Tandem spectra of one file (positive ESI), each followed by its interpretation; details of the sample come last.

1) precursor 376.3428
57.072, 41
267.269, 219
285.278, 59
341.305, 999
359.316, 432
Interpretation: Likely formula C21H42O4 ([M+NH4]+, ion C21H46NO4+). Class: Glycerolipids. RT = 218 s.
Peak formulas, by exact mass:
267.269 = C18H35O+
285.278 = C18H37O2+
341.305 = C21H41O3+
359.316 = C21H43O4+

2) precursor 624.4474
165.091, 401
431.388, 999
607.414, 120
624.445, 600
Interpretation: Likely formula C35H58O8 ([M+NH4]+, ion C35H62NO8+). Class: Prenol lipids. RT = 193 s.
Peak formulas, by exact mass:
165.091 = C10H13O2+
431.388 = C29H51O2+
624.445 = C35H62NO8+ (precursor)
Structure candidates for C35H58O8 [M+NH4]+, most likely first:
Cc1c(C)c2c(c(C)c1OC1OC(C(=O)O)C(O)C(O)C1O)CCC(C)(CCCC(C)CCCC(C)CCCC(C)C)O2 (in silico) 23%
none of these 77%

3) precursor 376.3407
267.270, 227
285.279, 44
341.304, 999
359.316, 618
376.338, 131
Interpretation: Likely formula C21H42O4 ([M+NH4]+, ion C21H46NO4+). Class: Glycerolipids. RT = 246 s.
Peak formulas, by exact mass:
267.270 = C18H35O+
285.279 = C18H37O2+
341.304 = C21H41O3+
359.316 = C21H43O4+

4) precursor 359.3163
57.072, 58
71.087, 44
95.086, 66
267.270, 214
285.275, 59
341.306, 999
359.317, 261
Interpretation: Level 3: C21H42O4 | [M+H]+ | MG 18:0 or isomer. Class: monoacylglycerol. May be an in-source fragment of scan 1. RT = 218 s.
Peak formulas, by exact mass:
71.087 = C5H11+
95.086 = C7H11+
267.270 = C18H35O+
341.306 = C21H41O3+
359.317 = C21H43O4+ (precursor)

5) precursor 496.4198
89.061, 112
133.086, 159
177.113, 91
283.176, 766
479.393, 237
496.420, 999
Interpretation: Likely formula C26H54O7 ([M+NH4]+, ion C26H58NO7+). Class: Organooxygen compounds. RT = 154 s.
Peak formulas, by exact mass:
283.176 = C12H27O7+
479.393 = C26H55O7+
496.420 = C26H58NO7+ (precursor)
Structure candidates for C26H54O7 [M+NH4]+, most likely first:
3,6,9,12,15,18-Hexaoxadotriacontan-1-ol, CCCCCCCCCCCCCCOCCOCCOCCOCCOCCOCCO 30%
CCCCCCCCCCCCC(C)OCCOCCOCCOCCOCCOCCO (in silico) 7%
none of these 63%

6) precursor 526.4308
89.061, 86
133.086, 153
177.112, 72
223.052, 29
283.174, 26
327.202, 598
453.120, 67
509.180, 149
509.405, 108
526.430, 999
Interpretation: Likely formula C27H56O8 ([M+NH4]+, ion C27H60NO8+). Class: Organooxygen compounds. RT = 127 s.
Peak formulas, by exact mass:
283.174 = C12H27O7+
327.202 = C14H31O8+
509.405 = C27H57O8+
526.430 = C27H60NO8+ (precursor)

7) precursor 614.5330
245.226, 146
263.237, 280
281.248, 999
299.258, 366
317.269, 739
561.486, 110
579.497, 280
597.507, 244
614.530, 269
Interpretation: Likely formula C36H68O6 ([M+NH4]+, ion C36H72NO6+). RT = 175 s.
Peak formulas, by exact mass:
245.226 = C18H29+
263.237 = C18H31O+
281.248 = C18H33O2+
299.258 = C18H35O3+
317.269 = C18H37O4+
561.486 = C36H65O4+
579.497 = C36H67O5+
597.507 = C36H69O6+

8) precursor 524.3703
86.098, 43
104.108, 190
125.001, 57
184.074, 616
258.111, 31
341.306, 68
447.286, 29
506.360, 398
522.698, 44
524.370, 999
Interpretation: LPC 18:0, C26H54NO7P, [M+H]+; lysophosphatidylcholine by its class-specific fragments. RT = 149 s.
Peak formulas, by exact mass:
125.001 = C2H6O4P+
184.074 = C5H15NO4P+
258.111 = C8H21NO6P+
341.306 = C21H41O3+
447.286 = C23H44O6P+
506.360 = C26H53NO6P+
524.370 = C26H55NO7P+ (precursor)

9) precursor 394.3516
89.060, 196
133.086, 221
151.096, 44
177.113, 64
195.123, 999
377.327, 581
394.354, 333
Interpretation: Likely formula C21H44O5 ([M+NH4]+, ion C21H48NO5+). Class: Organooxygen compounds. RT = 136 s.
Peak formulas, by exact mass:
151.096 = C6H15O4+
195.123 = C8H19O5+
377.327 = C21H45O5+
394.354 = C21H48NO5+ (precursor)
Structure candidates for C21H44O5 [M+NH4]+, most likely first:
2-[2-[2-(2-tridecoxyethoxy)ethoxy]ethoxy]ethanol, CCCCCCCCCCCCCOCCOCCOCCOCCO 26%
2-[2-[2-[2-(11-methyldodecoxy)ethoxy]ethoxy]ethoxy]ethanol, CC(C)CCCCCCCCCCOCCOCCOCCOCCO 3%
none of these 71%

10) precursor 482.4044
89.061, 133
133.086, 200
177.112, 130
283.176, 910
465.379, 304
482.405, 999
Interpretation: Likely formula C25H52O7 ([M+NH4]+, ion C25H56NO7+). Class: Organooxygen compounds. RT = 129 s.
Peak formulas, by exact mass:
283.176 = C12H27O7+
465.379 = C25H53O7+
482.405 = C25H56NO7+ (precursor)
Structure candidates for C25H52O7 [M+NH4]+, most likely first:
CCCCCCCCCCCCCOCCOCCOCCOCCOCCOCCO 20%
CCCCCCCCCCCC(C)OCCOCCOCCOCCOCCOCCO (in silico) 10%
none of these 70%

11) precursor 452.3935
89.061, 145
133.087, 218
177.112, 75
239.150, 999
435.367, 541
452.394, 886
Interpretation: Likely formula C24H50O6 ([M+NH4]+, ion C24H54NO6+). Class: Organooxygen compounds. RT = 161 s.
Peak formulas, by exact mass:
239.150 = C10H23O6+
435.367 = C24H51O6+
452.394 = C24H54NO6+ (precursor)
Structure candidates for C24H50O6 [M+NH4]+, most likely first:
CCCCCCCCCCCCCCOCCOCCOCCOCCOCCO 43%
CCCCCCCCCCCCC(C)OCCOCCOCCOCCOCCO (in silico) 5%
none of these 52%

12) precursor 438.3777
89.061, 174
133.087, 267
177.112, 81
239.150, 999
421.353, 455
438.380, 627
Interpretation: Likely formula C23H48O6 ([M+NH4]+, ion C23H52NO6+). Class: Organooxygen compounds. RT = 133 s.
Peak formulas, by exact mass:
239.150 = C10H23O6+
421.353 = C23H49O6+
438.380 = C23H52NO6+ (precursor)
Structure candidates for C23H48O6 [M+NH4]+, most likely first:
2-[2-[2-[2-(2-tridecoxyethoxy)ethoxy]ethoxy]ethoxy]ethanol, CCCCCCCCCCCCCOCCOCCOCCOCCOCCO 20%
CCCCCCCCCCCC(C)OCCOCCOCCOCCOCCO (in silico) 8%
CC(C)CC(C)CCCC(C)CCOCCOCCOCCOCCOCCO 3%
none of these 69%

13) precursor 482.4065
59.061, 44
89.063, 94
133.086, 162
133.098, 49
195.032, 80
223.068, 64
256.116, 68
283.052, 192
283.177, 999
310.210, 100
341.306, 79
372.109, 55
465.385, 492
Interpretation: Unassigned. RT = 193 s

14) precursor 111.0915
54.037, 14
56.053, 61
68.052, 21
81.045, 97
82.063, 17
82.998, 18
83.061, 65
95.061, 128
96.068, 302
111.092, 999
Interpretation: Ion formula C6H11N2+; adduct and structure open. Class: Azoles. RT = 261 s.
Peak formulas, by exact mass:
81.045 = C4H5N2+
83.061 = C4H7N2+
95.061 = C5H7N2+
111.092 = C6H11N2+ (precursor)

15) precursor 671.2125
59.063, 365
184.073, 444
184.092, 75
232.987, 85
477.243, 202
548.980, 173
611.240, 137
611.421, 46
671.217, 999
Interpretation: No confident match or formula. RT = 245 s

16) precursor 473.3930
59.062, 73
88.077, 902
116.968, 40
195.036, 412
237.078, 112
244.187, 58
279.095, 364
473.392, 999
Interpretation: No confident match or formula. RT = 203 s

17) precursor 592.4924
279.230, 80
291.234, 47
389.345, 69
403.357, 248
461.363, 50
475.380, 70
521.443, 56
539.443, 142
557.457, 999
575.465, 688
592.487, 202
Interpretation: Likely formula C36H62O5 ([M+NH4]+, ion C36H66NO5+). RT = 165 s.
Peak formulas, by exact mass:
291.234 = C19H31O2+
389.345 = C26H45O2+
403.357 = C27H47O2+
461.363 = C29H49O4+
475.380 = C30H51O4+
557.457 = C36H61O4+
575.465 = C36H63O5+

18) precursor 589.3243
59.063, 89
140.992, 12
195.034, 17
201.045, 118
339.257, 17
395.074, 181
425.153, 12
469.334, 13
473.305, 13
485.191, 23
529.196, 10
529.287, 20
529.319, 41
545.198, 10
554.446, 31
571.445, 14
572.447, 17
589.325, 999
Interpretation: Not annotated. RT = 125 s

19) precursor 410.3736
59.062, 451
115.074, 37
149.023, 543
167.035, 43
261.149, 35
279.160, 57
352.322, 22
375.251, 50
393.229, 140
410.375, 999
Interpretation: Unassigned. RT = 128 s

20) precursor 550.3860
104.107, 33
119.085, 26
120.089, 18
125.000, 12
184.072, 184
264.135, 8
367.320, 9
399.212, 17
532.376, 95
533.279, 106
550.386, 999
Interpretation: Lipid: LPC 20:1 (C28H56NO7P, [M+H]+). RT = 159 s.
Peak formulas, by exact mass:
104.107 = C5H14NO+
119.085 = C9H11+
125.000 = C2H6O4P+
184.072 = C9H12O4+•
367.320 = C23H43O3+
532.376 = C28H55NO6P+
550.386 = C28H57NO7P+ (precursor)

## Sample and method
Organism: Homo sapiens
Method: positive mode QTOF
Material: fasted plasma
Clinical group: healthy control
Study: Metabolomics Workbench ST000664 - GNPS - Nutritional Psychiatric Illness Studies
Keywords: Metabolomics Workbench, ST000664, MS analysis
